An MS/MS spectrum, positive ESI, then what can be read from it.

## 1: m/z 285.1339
82.0528 -> I=48
84.0811 -> I=24 C5H10N+
86.0966 -> I=45 C5H12N+ loss of C10H5N3O2
110.0714 -> I=557 C5H8N3+ loss of C10H9NO2
120.0808 -> I=115 C8H10N+ loss of C7H7N3O2
138.0665 -> I=36 C6H8N3O+ loss of C9H9NO
156.0779 -> I=27 C6H10N3O2+ loss of C9H7N
166.0611 -> I=157 C7H8N3O2+ loss of C8H9N
170.0491 -> I=25
172.0646 -> I=24
188.0597 -> I=44
190.0761 -> I=72
212.1184 -> I=214 C13H14N3+ loss of C2H3NO2
216.0546 -> I=319
224.1188 -> I=27 C14H14N3+ loss of CH3NO2
234.0654 -> I=388
240.1144 -> I=28 C14H14N3O+ loss of CH3NO
240.1515 -> I=24
257.1405 -> I=116 C14H17N4O+ loss of CO
268.1079 -> I=122 C15H14N3O2+ loss of NH3
285.1350 -> I=1000 precursor
-> The ion is C15H17N4O2+. Likely class: Carboxylic acids and derivatives. Confidence 0.93. It comes off at 64 s.
Candidates, with the chance of each: CYCLO(-HIS-PHE), O=C1NC(Cc2cnc[nH]2)C(=O)NC1Cc1ccccc1 as [M+H]+, p=0.27; Phe-his, NC(Cc1ccccc1)C(=O)NC(Cc1cnc[nH]1)C(=O)O as [M+H-H2O]+, p=0.23; none of these, p=0.50

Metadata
Source: Bacillus subtilis
Acquired on: Q Exactive
Study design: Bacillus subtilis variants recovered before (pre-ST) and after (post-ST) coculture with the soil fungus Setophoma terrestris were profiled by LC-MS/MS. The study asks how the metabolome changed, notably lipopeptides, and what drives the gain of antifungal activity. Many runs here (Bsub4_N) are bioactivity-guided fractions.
Dataset: Bacillus-Fungus interaction IV
